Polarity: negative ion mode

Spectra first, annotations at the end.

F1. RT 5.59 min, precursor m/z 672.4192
78.9588   4
115.0513   8 [C4H7N2O2-]
141.0672   5 [C6H9N2O2-]
152.9959   5
193.1349   4
210.1615   5 [C11H20N3O-]
228.1721   11 [C11H22N3O2-]
255.2331   6 [C16H31O2-]
256.2361   5
285.1938   5 [C13H25N4O3-]
309.1931   4 [C15H25N4O3-]
327.2040   17 [C15H27N4O4-]
484.2780   100 [C22H38N5O7-]
498.2930   9 [C23H40N5O7-]
626.4141   92 [C31H56N5O8- (CH2O2 lost)]
F2. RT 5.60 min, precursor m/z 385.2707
112.0404   3
116.0717   41 [C5H10NO2-]
129.1034   100 [C6H13N2O-]
173.0933   4
185.1297   4
215.1038   7 [C9H15N2O4-]
229.1195   15 [C10H17N2O4-]
385.2711   66 [precursor]
F3. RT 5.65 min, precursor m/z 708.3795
594.3873   87 [C30H52N5O7-]
595.3901   31
596.3929   6
630.3641   29
631.3672   10
632.3619   11
633.3644   3
640.3926   100
641.3954   37
642.3981   8
643.4004   1
657.3825   7
658.3855   2
708.3796   1 [precursor]
F4. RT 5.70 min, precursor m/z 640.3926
58.0295   3
72.0454   4 [C3H6NO-]
73.0403   13 [C2H5N2O-]
87.0562   3
88.0403   62 [C3H6NO2-]
98.0247   11 [C4H4NO2-]
115.0514   6 [C4H7N2O2-]
115.0875   27 [C5H11N2O-]
125.1028   2
129.0670   3
129.1034   15 [C6H13N2O-]
137.0723   4 [C7H9N2O-]
139.0878   6 [C7H11N2O-]
141.0680   3
153.1033   6 [C8H13N2O-]
154.0990   19 [C7H12N3O-]
155.0826   7 [C7H11N2O2-]
155.1196   3
159.0770   13 [C6H11N2O3-]
172.1096   10 [C7H14N3O2-]
182.1554   3
193.1343   25 [C11H17N2O-]
210.1613   43 [C11H20N3O-]
211.1459   4 [C11H19N2O2-]
228.1717   41 [C11H22N3O2-]
238.1915   3
267.1831   16 [C13H23N4O2-]
285.1935   9 [C13H25N4O3-]
299.2478   2
320.2323   7
323.2085   3
327.2046   17 [C15H27N4O4-]
327.2404   5 [C16H31N4O3-]
341.2206   13
469.3405   14 [C24H45N4O5-]
594.3876   100 [C30H52N5O7- (CH2O2 lost)]
F5. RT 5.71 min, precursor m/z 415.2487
150.0687   17 [C9H10O2-•]
194.0586   71 [C10H10O4-•]
371.2590   8 [C24H35O3- (CO2 lost)]
415.2496   100 [precursor]
F6. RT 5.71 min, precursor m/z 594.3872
58.0294   3 [C2H4NO-]
72.0452   4 [C3H6NO-]
73.0406   11 [C2H5N2O-]
87.0561   3 [C3H7N2O-]
88.0404   53 [C3H6NO2-]
98.0248   8 [C4H4NO2-]
110.0357   2 [C4H4N3O-]
112.0403   2 [C5H6NO2-]
115.0512   4 [C4H7N2O2-]
115.0878   29 [C5H11N2O-]
125.0718   4 [C6H9N2O-]
127.0876   2 [C6H11N2O-]
129.0668   4 [C5H9N2O2-]
129.1034   13 [C6H13N2O-]
137.0727   4 [C7H9N2O-]
139.0876   4 [C7H11N2O-]
141.0669   4 [C6H9N2O2-]
153.1032   3 [C8H13N2O-]
154.0986   16 [C7H12N3O-]
155.0821   4 [C7H11N2O2-]
159.0775   7 [C6H11N2O3-]
172.1091   7 [C7H14N3O2-]
182.1543   2 [C11H20NO-]
183.1499   4 [C10H19N2O-]
193.1346   18 [C11H17N2O-]
210.1612   31 [C11H20N3O-]
211.1457   4 [C11H19N2O2-]
228.1717   27 [C11H22N3O2-]
267.1828   11 [C13H23N4O2-]
320.2341   3 [C18H30N3O2-]
327.2036   33 [C15H27N4O4-]
338.2449   4 [C18H32N3O3-]
341.2193   35 [C16H29N4O4-]
410.2409   7 [C19H32N5O5-]
469.3393   8 [C24H45N4O5-]
594.3873   100 [precursor]
F7. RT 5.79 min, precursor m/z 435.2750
153.0555   54 [C8H9O3-]
361.2384   34 [C22H33O4- (C3H6O2 lost)]
375.2540   100 [C23H35O4- (C2H4O2 lost)]
403.2490   40 [C24H35O5- (CH4O lost)]
435.2756   18 [precursor]
F8. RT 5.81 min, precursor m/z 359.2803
72.9930   12 [C2HO3-]
75.0087   17 [C2H3O3-]
359.2803   100 [precursor]
F9. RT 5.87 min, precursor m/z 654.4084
72.0453   12 [C3H6NO-]
73.0405   8 [C2H5N2O-]
88.0403   16 [C3H6NO2-]
98.0246   3
112.0404   6 [C5H6NO2-]
115.0877   10 [C5H11N2O-]
129.0670   15 [C5H9N2O2-]
129.1033   12 [C6H13N2O-]
139.0877   5 [C7H11N2O-]
155.0825   5 [C7H11N2O2-]
159.0774   4
167.1190   6 [C9H15N2O-]
193.1347   28 [C11H17N2O-]
210.1614   46 [C11H20N3O-]
211.1448   3
228.1718   36 [C11H22N3O2-]
267.1833   16 [C13H23N4O2-]
285.1937   6 [C13H25N4O3-]
299.1709   4
323.2093   5 [C16H27N4O3-]
341.2194   100 [C16H29N4O4-]
355.2342   3
410.2407   10
466.2673   7 [C22H36N5O6-]
483.3556   35 [C25H47N4O5-]
608.4034   61 [C31H54N5O7- (CH2O2 lost)]
F10. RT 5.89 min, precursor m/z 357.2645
311.2226   28 [C18H31O4- (C2H6O lost)]
312.2255   7
315.2538   70 [C18H35O4- (C2H2O lost)]
357.2645   100 [precursor]
F11. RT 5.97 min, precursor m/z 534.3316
498.3553   100 [C26H48N3O6- (HCl lost)]
499.3582   30
500.3610   5
534.3317   8 [precursor]
F12. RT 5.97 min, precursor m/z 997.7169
498.3553   100 [C26H48N3O6-]
499.3582   30
500.3610   5
534.3317   8
535.3348   2
536.3284   3
566.3421   1
620.4031   2
666.4088   2
997.7170   6 [precursor]

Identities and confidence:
F1 (672.4192): Ion formula probably C32H58N5O10-.
F2 (385.2707): The ion is C20H37N2O5-.
F3 (708.3795): The ion is C32H55N5NaO11-. This ion alone may not settle the call.
F4 (640.3926): The ion is C31H54N5O9-. Class: Peptidomimetics.
F5 (415.2487): C25H35O5-; most likely C25H36O5 as [M-H]-. No structure assigned. Class: Prenol lipids.
Candidates for C25H36O5 [M-H]-, with the chance of each: 0.21 CC(=CCC1(C)C(=O)C(C)=C(O)C(C(=O)O)=C1C)CCC=C(C)CCC1OC1(C)C | 0.04 COC(=O)C1=C(C)C(C)(CC=C(C)CCC=C(C)CCC2OC2(C)C)C(=O)C=C1O | 0.03 CC1=C2OC3(CC2(C)C(C)=C(C(=O)O)C1=O)C(C)CCC1C(C)(C)C(O)CCC13C | 0.72 something else
F6 (594.3872): The ion is C30H52N5O7-. Class: Peptidomimetics. Co-elutes with F3, which gives this ion as a fragment: possibly formed in the source.
F7 (435.2750): The ion is C25H39O6-.
F8 (359.2803): C20H39O5-; most likely C20H40O5 as [M-H]-. No structure assigned.
Candidates for C20H40O5 [M-H]-, with the chance of each: 0.08 O=C(O)C(O)C(O)CCCCCCCCCCCCCCCCCO (in silico) | 0.07 CCCCCCCCCCCCCCCCC(O)C(O)C(O)C(=O)O (in silico) | 0.85 something else
F9 (654.4084): The ion is C32H56N5O9-. Class: Peptidomimetics.
F10 (357.2645): C20H37O5-; most likely C20H38O5 as [M-H]-. No structure assigned. Class: Fatty Acyls.
F11 (534.3316): C26H49ClN3O6-; most likely C26H49N3O6 as [M+Cl]-. No structure assigned. This ion alone may not settle the call.
F12 (997.7169): The ion is C52H97N6O12-. This ion alone may not settle the call.
